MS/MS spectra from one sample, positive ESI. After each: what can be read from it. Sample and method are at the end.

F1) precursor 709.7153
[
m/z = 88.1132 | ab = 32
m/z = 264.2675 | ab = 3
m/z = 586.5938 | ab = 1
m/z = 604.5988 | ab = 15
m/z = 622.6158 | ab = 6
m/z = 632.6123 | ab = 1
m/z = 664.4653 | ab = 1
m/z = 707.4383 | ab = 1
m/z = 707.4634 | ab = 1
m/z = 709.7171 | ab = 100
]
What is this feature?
Unknown. Observed at 505 s.

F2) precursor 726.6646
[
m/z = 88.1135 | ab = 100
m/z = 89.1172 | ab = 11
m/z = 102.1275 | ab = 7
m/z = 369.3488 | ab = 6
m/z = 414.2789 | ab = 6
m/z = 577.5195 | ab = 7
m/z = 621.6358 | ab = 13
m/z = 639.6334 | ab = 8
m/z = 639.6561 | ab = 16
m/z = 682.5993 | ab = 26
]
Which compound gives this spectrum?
No confident match or formula. Observed at 527 s.

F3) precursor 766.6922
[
m/z = 465.3914 | ab = 2
m/z = 467.4083 | ab = 18 | ann = C29H55O4+
m/z = 493.4249 | ab = 46 | ann = C31H57O4+
m/z = 495.4391 | ab = 11 | ann = C31H59O4+
m/z = 521.4553 | ab = 13 | ann = C33H61O4+
m/z = 523.4711 | ab = 7 | ann = C33H63O4+
m/z = 549.4855 | ab = 9
m/z = 551.5004 | ab = 23
m/z = 577.5183 | ab = 19 | ann = C37H69O4+ loss of C10H23NO2
m/z = 766.6893 | ab = 100 | ann = precursor
]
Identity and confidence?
Level 3: TG 44:1 | C47H88O6 | [M+NH4]+. Observed at 588 s.

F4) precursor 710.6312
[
m/z = 369.3509 | ab = 31 | ann = C27H45+
m/z = 409.3256 | ab = 5
m/z = 411.3433 | ab = 9
m/z = 437.3622 | ab = 12 | ann = C27H49O4+
m/z = 523.4708 | ab = 7 | ann = C33H63O4+ loss of C10H21NO2
m/z = 551.5051 | ab = 7 | ann = C35H67O4+ loss of C8H17NO2
m/z = 577.5137 | ab = 7
m/z = 605.5488 | ab = 5 | ann = C39H73O4+ loss of C4H11NO2
m/z = 692.6980 | ab = 4
m/z = 710.6409 | ab = 100
]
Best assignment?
triacylglycerol; TG 40:1; C43H80O6; [M+NH4]+. Observed at 553 s.

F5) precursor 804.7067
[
m/z = 505.4240 | ab = 8 | ann = C32H57O4+
m/z = 507.4416 | ab = 7 | ann = C32H59O4+
m/z = 522.5215 | ab = 23
m/z = 540.5326 | ab = 9
m/z = 547.4686 | ab = 16
m/z = 559.4699 | ab = 7
m/z = 575.4989 | ab = 8
m/z = 603.5277 | ab = 14
m/z = 786.7667 | ab = 9
m/z = 804.7042 | ab = 100 | ann = precursor
]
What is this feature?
Level 3: TG 47:3 | C50H90O6 | [M+NH4]+. Only the total of carbons and double bonds is known. Observed at 585 s.

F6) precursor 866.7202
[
m/z = 337.2737 | ab = 2 | ann = C21H37O3+
m/z = 545.4551 | ab = 3 | ann = C35H61O4+
m/z = 569.4550 | ab = 11 | ann = C37H61O4+
m/z = 571.4710 | ab = 16 | ann = C37H63O4+
m/z = 573.4861 | ab = 13 | ann = C37H65O4+
m/z = 595.4716 | ab = 11 | ann = C39H63O4+
m/z = 597.4876 | ab = 5 | ann = C39H65O4+
m/z = 599.5016 | ab = 4 | ann = C39H67O4+
m/z = 849.6934 | ab = 16
m/z = 866.7200 | ab = 100 | ann = precursor
]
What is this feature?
triacylglycerol; TG 52:7; C55H92O6; [M+NH4]+. Observed at 576 s.

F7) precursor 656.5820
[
m/z = 183.1739 | ab = 2
m/z = 309.0466 | ab = 3
m/z = 383.3160 | ab = 24 | ann = C23H43O4+
m/z = 411.3471 | ab = 24 | ann = C25H47O4+
m/z = 439.3775 | ab = 69 | ann = C27H51O4+
m/z = 467.4085 | ab = 17 | ann = C29H55O4+ loss of C10H23NO2
m/z = 495.4403 | ab = 33 | ann = C31H59O4+ loss of C8H19NO2
m/z = 591.3761 | ab = 4
m/z = 639.4271 | ab = 2
m/z = 656.5825 | ab = 100 | ann = precursor
]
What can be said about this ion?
triacylglycerol; TG 36:0; C39H74O6; [M+NH4]+. Observed at 519 s.

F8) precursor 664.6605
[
m/z = 252.2686 | ab = 2
m/z = 264.2691 | ab = 26 | ann = C18H34N+
m/z = 278.2847 | ab = 9 | ann = C19H36N+
m/z = 282.2797 | ab = 4
m/z = 292.2990 | ab = 5 | ann = C20H38N+
m/z = 296.2954 | ab = 1
m/z = 616.6373 | ab = 3
m/z = 628.6370 | ab = 11 | ann = C43H82NO+ loss of 2 H2O
m/z = 646.6494 | ab = 100 | ann = C43H84NO2+ loss of H2O
m/z = 664.6592 | ab = 27 | ann = precursor
]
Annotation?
Ion C43H86NO3+, likely [M+H]+ of C43H85NO3; structure open. Observed at 542 s.

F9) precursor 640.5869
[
m/z = 265.2513 | ab = 1
m/z = 313.2743 | ab = 1
m/z = 339.2897 | ab = 50 | ann = C21H39O3+
m/z = 341.3057 | ab = 51 | ann = C21H41O3+
m/z = 367.3224 | ab = 1
m/z = 605.5498 | ab = 100 | ann = C39H73O4+ loss of H2O + NH3
m/z = 623.5590 | ab = 9 | ann = C39H75O5+ loss of NH3
m/z = 640.5869 | ab = 39 | ann = precursor
]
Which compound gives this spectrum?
DG 18:0_18:1, C39H74O5, [M+NH4]+; diacylglycerol by its class-specific fragments. Observed at 505 s.

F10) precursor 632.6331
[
m/z = 252.2694 | ab = 7 | ann = C17H34N+
m/z = 264.2691 | ab = 51 | ann = C18H34N+
m/z = 282.2801 | ab = 11 | ann = C18H36NO+
m/z = 368.3886 | ab = 2 | ann = C24H50NO+
m/z = 602.6240 | ab = 4 | ann = C41H80NO+ loss of CH2O
m/z = 614.6230 | ab = 17 | ann = C42H80NO+ loss of H2O
m/z = 630.6162 | ab = 1
m/z = 632.6324 | ab = 100 | ann = precursor
]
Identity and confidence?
Ion formula C42H82NO2+; adduct and structure open. Observed at 532 s.

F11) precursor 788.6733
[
m/z = 184.0727 | ab = 5
m/z = 489.3930 | ab = 7 | ann = C31H53O4+
m/z = 491.4093 | ab = 10 | ann = C31H55O4+
m/z = 493.4228 | ab = 7
m/z = 517.4224 | ab = 5
m/z = 573.4883 | ab = 11 | ann = C37H65O4+
m/z = 575.5056 | ab = 4 | ann = C37H67O4+
m/z = 601.5171 | ab = 13 | ann = C39H69O4+ loss of C10H21NO2
m/z = 771.6502 | ab = 5 | ann = C49H87O6+ loss of NH3
m/z = 788.6707 | ab = 100 | ann = precursor
]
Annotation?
triacylglycerol; TG 46:4; C49H86O6; [M+NH4]+. Sum composition; the individual chains are not resolved. Observed at 563 s.

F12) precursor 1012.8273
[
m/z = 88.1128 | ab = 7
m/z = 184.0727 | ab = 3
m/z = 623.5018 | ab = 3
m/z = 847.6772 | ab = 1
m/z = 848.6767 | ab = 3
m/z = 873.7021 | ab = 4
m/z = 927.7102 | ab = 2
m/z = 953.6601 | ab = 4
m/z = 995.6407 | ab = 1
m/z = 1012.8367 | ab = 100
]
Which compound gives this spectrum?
No confident match or formula. Observed at 585 s.

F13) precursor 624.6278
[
m/z = 266.2835 | ab = 5 | ann = C18H36N+
m/z = 284.2948 | ab = 11 | ann = C18H38NO+
m/z = 302.3067 | ab = 3 | ann = C18H40NO2+
m/z = 340.3583 | ab = 7 | ann = C22H46NO+
m/z = 588.6064 | ab = 5 | ann = C40H78NO+ loss of 2 H2O
m/z = 606.6185 | ab = 93 | ann = C40H80NO2+ loss of H2O
m/z = 624.6295 | ab = 100 | ann = precursor
]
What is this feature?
C40H81NO3, seen as [M+H]+: Cer 40:0;O2. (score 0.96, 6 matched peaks). Observed at 514 s.

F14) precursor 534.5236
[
m/z = 88.1146 | ab = 2
m/z = 143.1548 | ab = 2
m/z = 252.2688 | ab = 6 | ann = C17H34N+
m/z = 264.2691 | ab = 59 | ann = C18H34N+
m/z = 282.2794 | ab = 8 | ann = C18H36NO+
m/z = 331.2119 | ab = 3
m/z = 504.5112 | ab = 2
m/z = 516.5164 | ab = 11 | ann = C35H66NO+ loss of H2O
m/z = 517.4106 | ab = 9
m/z = 534.5243 | ab = 100 | ann = precursor
]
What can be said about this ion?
Level 3: Cer 18:1;O2/17:0 | C35H69NO3 | [M+H-H2O]+. Observed at 510 s.

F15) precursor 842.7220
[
m/z = 545.4556 | ab = 22 | ann = C35H61O4+
m/z = 547.4706 | ab = 28 | ann = C35H63O4+
m/z = 549.4854 | ab = 12
m/z = 569.4540 | ab = 10
m/z = 571.4694 | ab = 11
m/z = 597.4856 | ab = 18 | ann = C39H65O4+
m/z = 599.4998 | ab = 13
m/z = 601.5168 | ab = 18
m/z = 825.6940 | ab = 22 | ann = C53H93O6+ loss of NH3
m/z = 842.7171 | ab = 100 | ann = precursor
]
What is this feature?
Lipid: TG 50:5 (C53H92O6, [M+NH4]+). Sum composition; the individual chains are not resolved. Observed at 586 s.

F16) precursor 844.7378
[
m/z = 263.2372 | ab = 9 | ann = C18H31O+
m/z = 545.4554 | ab = 29 | ann = C35H61O4+
m/z = 547.4693 | ab = 100
m/z = 549.4888 | ab = 20 | ann = C35H65O4+
m/z = 573.4850 | ab = 71
m/z = 599.5004 | ab = 81
m/z = 601.5157 | ab = 17
m/z = 809.7017 | ab = 10 | ann = C53H93O5+ loss of H2O + NH3
m/z = 827.7090 | ab = 70
m/z = 844.7341 | ab = 84 | ann = precursor
]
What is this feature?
triacylglycerol; TG 50:4; C53H94O6; [M+NH4]+. Observed at 594 s.

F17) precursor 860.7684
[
m/z = 88.1135 | ab = 4
m/z = 549.4882 | ab = 100 | ann = C35H65O4+
m/z = 561.4492 | ab = 2
m/z = 573.4847 | ab = 3
m/z = 575.5012 | ab = 7
m/z = 577.5182 | ab = 9 | ann = C37H69O4+
m/z = 587.4672 | ab = 4
m/z = 601.5187 | ab = 5 | ann = C39H69O4+
m/z = 603.5333 | ab = 3
m/z = 843.7032 | ab = 17
]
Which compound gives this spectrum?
Ion C54H102NO6+, likely [M+NH4]+ of C54H98O6; structure open. Observed at 578 s.

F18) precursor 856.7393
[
m/z = 535.4740 | ab = 8 | ann = C34H63O4+
m/z = 557.4536 | ab = 4
m/z = 559.4695 | ab = 5
m/z = 561.4878 | ab = 3 | ann = C36H65O4+
m/z = 575.5050 | ab = 3 | ann = C37H67O4+
m/z = 599.5015 | ab = 9 | ann = C39H67O4+
m/z = 601.5206 | ab = 19 | ann = C39H69O4+
m/z = 838.7997 | ab = 14
m/z = 839.7155 | ab = 7 | ann = C54H95O6+ loss of NH3
m/z = 856.7371 | ab = 100 | ann = precursor
]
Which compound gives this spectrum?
Level 3: TG 51:5 | C54H94O6 | [M+NH4]+. Observed at 597 s.

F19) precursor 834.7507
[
m/z = 88.1141 | ab = 6
m/z = 523.4709 | ab = 13 | ann = C33H63O4+
m/z = 535.4362 | ab = 2
m/z = 549.4867 | ab = 5 | ann = C35H65O4+
m/z = 561.4489 | ab = 4
m/z = 575.5020 | ab = 100 | ann = C37H67O4+
m/z = 577.5178 | ab = 27 | ann = C37H69O4+
m/z = 603.5319 | ab = 44
m/z = 805.6454 | ab = 3
m/z = 817.6913 | ab = 8
]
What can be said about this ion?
Level 3: TG 49:2 | C52H96O6 | [M+NH4]+. Only the total of carbons and double bonds is known. Observed at 573 s.

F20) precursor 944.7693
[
m/z = 337.2742 | ab = 5 | ann = C21H37O3+
m/z = 597.4859 | ab = 3 | ann = C39H65O4+
m/z = 599.5028 | ab = 26 | ann = C39H67O4+
m/z = 623.5029 | ab = 31 | ann = C41H67O4+
m/z = 625.5174 | ab = 3 | ann = C41H69O4+
m/z = 645.4874 | ab = 4 | ann = C43H65O4+
m/z = 647.5027 | ab = 11 | ann = C43H67O4+
m/z = 649.5187 | ab = 4 | ann = C43H69O4+
m/z = 927.7419 | ab = 12 | ann = C61H99O6+ loss of NH3
m/z = 944.7663 | ab = 100 | ann = precursor
]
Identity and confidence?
Lipid: TG 58:10 (C61H98O6, [M+NH4]+). Observed at 594 s.

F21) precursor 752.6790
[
m/z = 88.1125 | ab = 2 | ann = C5H14N+
m/z = 265.2496 | ab = 1
m/z = 453.3919 | ab = 27
m/z = 479.4086 | ab = 36 | ann = C30H55O4+
m/z = 481.4236 | ab = 2 | ann = C30H57O4+
m/z = 493.4246 | ab = 3 | ann = C31H57O4+
m/z = 507.4397 | ab = 2 | ann = C32H59O4+
m/z = 551.4982 | ab = 2
m/z = 577.5162 | ab = 36
m/z = 752.6735 | ab = 100 | ann = precursor
]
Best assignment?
[M+NH4]+ of TG 43:1, C46H86O6 (rule-based lipid annotation). Observed at 578 s.

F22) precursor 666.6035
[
m/z = 337.2732 | ab = 3
m/z = 339.2891 | ab = 16 | ann = C21H39O3+
m/z = 341.3083 | ab = 5
m/z = 365.3009 | ab = 5
m/z = 367.3189 | ab = 18
m/z = 369.3455 | ab = 5
m/z = 631.5639 | ab = 100 | ann = C41H75O4+ loss of H2O + NH3
m/z = 648.6315 | ab = 4
m/z = 649.5804 | ab = 6 | ann = C41H77O5+ loss of NH3
m/z = 666.6035 | ab = 51 | ann = precursor
]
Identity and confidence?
Ion C41H80NO5+, likely [M+NH4]+ of C41H76O5; structure open. Likely class: Glycerolipids. Observed at 510 s.

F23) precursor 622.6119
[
m/z = 236.2374 | ab = 2
m/z = 250.2520 | ab = 1
m/z = 252.2692 | ab = 6 | ann = C17H34N+
m/z = 264.2690 | ab = 54 | ann = C18H34N+
m/z = 282.2796 | ab = 10 | ann = C18H36NO+
m/z = 340.3577 | ab = 2
m/z = 574.5932 | ab = 4 | ann = C39H76NO+ loss of CH4O2
m/z = 586.5918 | ab = 16 | ann = C40H76NO+ loss of 2 H2O
m/z = 604.6012 | ab = 100 | ann = C40H78NO2+ loss of H2O
m/z = 622.6120 | ab = 25 | ann = precursor
]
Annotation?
Cer 18:1;O2/22:0, C40H79NO3, [M+H]+; ceramide by its class-specific fragments. Observed at 505 s.

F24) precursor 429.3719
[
m/z = 137.0977 | ab = 3
m/z = 163.1098 | ab = 3
m/z = 165.0918 | ab = 32 | ann = C10H13O2+
m/z = 175.1090 | ab = 3
m/z = 177.0914 | ab = 6 | ann = C11H13O2+
m/z = 201.1285 | ab = 3 | ann = C14H17O+
m/z = 205.1154 | ab = 4
m/z = 215.1450 | ab = 4
m/z = 401.3424 | ab = 5 | ann = C27H45O2+ loss of C2H4
m/z = 429.3729 | ab = 100 | ann = precursor
]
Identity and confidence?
Ion formula C29H49O2+; adduct and structure open. Observed at 501 s.

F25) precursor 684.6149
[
m/z = 183.1734 | ab = 1
m/z = 369.3498 | ab = 1
m/z = 383.3159 | ab = 11 | ann = C23H43O4+
m/z = 411.3477 | ab = 28 | ann = C25H47O4+
m/z = 439.3785 | ab = 27 | ann = C27H51O4+
m/z = 467.4094 | ab = 45 | ann = C29H55O4+
m/z = 495.4398 | ab = 12 | ann = C31H59O4+ loss of C10H23NO2
m/z = 523.4720 | ab = 22 | ann = C33H63O4+ loss of C8H19NO2
m/z = 551.5020 | ab = 8 | ann = C35H67O4+ loss of C6H15NO2
m/z = 684.6126 | ab = 100 | ann = precursor
]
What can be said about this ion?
Level 3: TG 38:0 | C41H78O6 | [M+NH4]+. Sum composition; the individual chains are not resolved. Observed at 545 s.

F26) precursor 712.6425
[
m/z = 239.2406 | ab = 1
m/z = 411.3458 | ab = 10 | ann = C25H47O4+
m/z = 439.3800 | ab = 36 | ann = C27H51O4+
m/z = 467.4075 | ab = 13
m/z = 495.4420 | ab = 20 | ann = C31H59O4+
m/z = 523.4792 | ab = 6
m/z = 551.5039 | ab = 18 | ann = C35H67O4+ loss of C8H19NO2
m/z = 579.5400 | ab = 6 | ann = C40H69NO+•
m/z = 677.6511 | ab = 1
m/z = 712.6470 | ab = 100 | ann = precursor
]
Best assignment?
triacylglycerol; TG 40:0; C43H82O6; [M+NH4]+. Observed at 568 s.

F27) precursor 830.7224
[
m/z = 533.4532 | ab = 14
m/z = 535.4696 | ab = 11
m/z = 549.4867 | ab = 4 | ann = C35H65O4+
m/z = 559.4713 | ab = 10 | ann = C36H63O4+
m/z = 571.4692 | ab = 7
m/z = 573.4868 | ab = 18 | ann = C37H65O4+
m/z = 585.4852 | ab = 4
m/z = 601.5154 | ab = 4
m/z = 813.6931 | ab = 7
m/z = 830.7197 | ab = 100 | ann = precursor
]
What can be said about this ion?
Lipid: TG 49:4 (C52H92O6, [M+NH4]+). Observed at 588 s.

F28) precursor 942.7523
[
m/z = 337.2743 | ab = 2 | ann = C21H37O3+
m/z = 595.4708 | ab = 1 | ann = C39H63O4+
m/z = 597.4868 | ab = 13 | ann = C39H65O4+
m/z = 621.4869 | ab = 10 | ann = C41H65O4+
m/z = 623.5029 | ab = 7 | ann = C41H67O4+
m/z = 645.4879 | ab = 3 | ann = C43H65O4+
m/z = 647.5012 | ab = 4 | ann = C43H67O4+
m/z = 649.5187 | ab = 1 | ann = C43H69O4+
m/z = 925.7234 | ab = 6
m/z = 942.7524 | ab = 100 | ann = precursor
]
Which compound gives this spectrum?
Lipid: TG 58:11 (C61H96O6, [M+NH4]+). Sum composition; the individual chains are not resolved. Observed at 584 s.

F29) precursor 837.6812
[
m/z = 654.6132 | ab = 12
m/z = 778.6059 | ab = 23 | ann = C44H86NNaO6P+ loss of C3H9N
m/z = 835.0026 | ab = 1
m/z = 837.6781 | ab = 100 | ann = precursor
]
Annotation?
[M+Na]+ of SM 42:1;O2, C47H95N2O6P. Observed at 490 s.

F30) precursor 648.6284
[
m/z = 252.2691 | ab = 6 | ann = C17H34N+
m/z = 264.2689 | ab = 45 | ann = C18H34N+
m/z = 282.2799 | ab = 10 | ann = C18H36NO+
m/z = 600.6067 | ab = 5 | ann = C41H78NO+ loss of CH4O2
m/z = 612.6086 | ab = 18 | ann = C42H78NO+ loss of 2 H2O
m/z = 630.6172 | ab = 100 | ann = C42H80NO2+ loss of H2O
m/z = 648.6288 | ab = 28 | ann = precursor
]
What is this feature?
Lipid: Cer 18:1;O2/24:1 (C42H81NO3, [M+H]+). Observed at 505 s.

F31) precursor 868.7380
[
m/z = 261.2211 | ab = 8 | ann = C18H29O+
m/z = 569.4542 | ab = 8
m/z = 571.4687 | ab = 63
m/z = 573.4843 | ab = 63
m/z = 595.4702 | ab = 10 | ann = C39H63O4+
m/z = 597.4843 | ab = 61
m/z = 599.5001 | ab = 27
m/z = 833.6974 | ab = 10
m/z = 851.7072 | ab = 66
m/z = 868.7325 | ab = 100 | ann = precursor
]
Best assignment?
[M+NH4]+ of TG 52:6, C55H94O6 (rule-based lipid annotation). Observed at 586 s.

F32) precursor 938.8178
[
m/z = 88.1130 | ab = 12
m/z = 575.5085 | ab = 1
m/z = 577.5199 | ab = 4 | ann = C37H69O4+
m/z = 601.5178 | ab = 3 | ann = C39H69O4+
m/z = 603.5375 | ab = 2 | ann = C39H71O4+
m/z = 627.5322 | ab = 10
m/z = 629.5535 | ab = 2 | ann = C41H73O4+
m/z = 921.7502 | ab = 4
m/z = 923.7131 | ab = 1
m/z = 938.8043 | ab = 100
]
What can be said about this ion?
Ion formula C60H108NO6+; adduct and structure open. Likely class: Glycerolipids. Observed at 590 s.

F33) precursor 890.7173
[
m/z = 571.4694 | ab = 9
m/z = 575.5038 | ab = 16 | ann = C37H67O4+
m/z = 577.5175 | ab = 62 | ann = C37H69O4+
m/z = 591.4967 | ab = 100 | ann = C37H67O5+
m/z = 593.5115 | ab = 11
m/z = 595.4694 | ab = 14
m/z = 597.4883 | ab = 11 | ann = C39H65O4+
m/z = 603.5315 | ab = 24
m/z = 617.5121 | ab = 91 | ann = C39H69O5+
m/z = 873.7442 | ab = 38
]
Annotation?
Tentative composition C57H96NO6+. Observed at 569 s.

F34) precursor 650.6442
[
m/z = 252.2690 | ab = 11 | ann = C17H34N+
m/z = 264.2682 | ab = 50 | ann = C18H34N+
m/z = 282.2796 | ab = 17 | ann = C18H36NO+
m/z = 368.3891 | ab = 4 | ann = C24H50NO+
m/z = 602.6229 | ab = 8 | ann = C41H80NO+ loss of CH4O2
m/z = 614.6226 | ab = 30 | ann = C42H80NO+ loss of 2 H2O
m/z = 630.6168 | ab = 1
m/z = 632.6312 | ab = 100
m/z = 650.6420 | ab = 25 | ann = precursor
]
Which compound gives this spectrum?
Cer 18:1;O2/24:0, C42H83NO3, [M+H]+; ceramide by its class-specific fragments. Observed at 532 s.

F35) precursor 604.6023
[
m/z = 224.2368 | ab = 1 | ann = C15H30N+
m/z = 236.2370 | ab = 17 | ann = C16H30N+
m/z = 250.2528 | ab = 1 | ann = C17H32N+
m/z = 252.2691 | ab = 2 | ann = C17H34N+
m/z = 254.2479 | ab = 2 | ann = C16H32NO+
m/z = 264.2686 | ab = 22 | ann = C18H34N+
m/z = 282.2795 | ab = 3 | ann = C18H36NO+
m/z = 574.5895 | ab = 2
m/z = 586.5897 | ab = 8
m/z = 604.6025 | ab = 100 | ann = precursor
]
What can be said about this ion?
Ion formula C40H78NO2+; adduct and structure open. Observed at 507 s.

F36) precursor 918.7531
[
m/z = 337.2744 | ab = 3 | ann = C21H37O3+
m/z = 573.4867 | ab = 16 | ann = C37H65O4+
m/z = 597.4865 | ab = 20 | ann = C39H65O4+
m/z = 599.5022 | ab = 14 | ann = C39H67O4+
m/z = 619.4688 | ab = 2
m/z = 621.4861 | ab = 12 | ann = C41H65O4+
m/z = 623.5023 | ab = 9 | ann = C41H67O4+
m/z = 647.5020 | ab = 5 | ann = C43H67O4+
m/z = 901.7256 | ab = 14 | ann = C59H97O6+ loss of NH3
m/z = 918.7485 | ab = 100 | ann = precursor
]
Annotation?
Lipid: TG 56:9 (C59H96O6, [M+NH4]+). Observed at 587 s.

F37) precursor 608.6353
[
m/z = 88.1112 | ab = 1
m/z = 239.1639 | ab = 2
m/z = 240.1696 | ab = 1
m/z = 268.3009 | ab = 21 | ann = C18H38N+
m/z = 286.3113 | ab = 3 | ann = C18H40NO+
m/z = 340.3575 | ab = 7 | ann = C22H46NO+
m/z = 590.6232 | ab = 23 | ann = C40H80NO+ loss of H2O
m/z = 591.5961 | ab = 4
m/z = 591.6262 | ab = 1
m/z = 608.6340 | ab = 100 | ann = precursor
]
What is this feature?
Ion C40H82NO2+, likely [M+H]+ of C40H81NO2; structure open. Likely class: Fatty Acyls. Observed at 535 s.
Structure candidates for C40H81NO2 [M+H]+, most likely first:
  N-[(2S,3R)-3-hydroxyoctadecan-2-yl]docosanamide, CCCCCCCCCCCCCCCCCCCCCC(=O)NC(C)C(O)CCCCCCCCCCCCCCC, p=30%
  CCCCCCCCCCCCCCCCCCCCCC(=O)NC(CO)CCCCCCCCCCCCCCCC (in silico), p=5%
  not listed, p=65%

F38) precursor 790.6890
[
m/z = 491.4084 | ab = 12 | ann = C31H55O4+
m/z = 493.4253 | ab = 27 | ann = C31H57O4+
m/z = 495.4405 | ab = 7 | ann = C31H59O4+
m/z = 517.4254 | ab = 17 | ann = C33H57O4+
m/z = 519.4404 | ab = 14 | ann = C33H59O4+
m/z = 545.4556 | ab = 12 | ann = C35H61O4+
m/z = 573.4868 | ab = 13 | ann = C37H65O4+
m/z = 575.5027 | ab = 28 | ann = C37H67O4+
m/z = 601.5168 | ab = 11 | ann = C39H69O4+ loss of C10H23NO2
m/z = 790.6898 | ab = 100 | ann = precursor
]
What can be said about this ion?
triacylglycerol; TG 46:3; C49H88O6; [M+NH4]+. Observed at 575 s.

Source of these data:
Source: Homo sapiens
Study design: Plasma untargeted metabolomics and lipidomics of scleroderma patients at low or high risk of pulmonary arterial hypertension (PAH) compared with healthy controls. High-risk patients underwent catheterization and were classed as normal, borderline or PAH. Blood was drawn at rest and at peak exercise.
Material: plasma
Method: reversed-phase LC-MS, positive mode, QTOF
Treatment: peak exercise
Clinical group: healthy control
Title: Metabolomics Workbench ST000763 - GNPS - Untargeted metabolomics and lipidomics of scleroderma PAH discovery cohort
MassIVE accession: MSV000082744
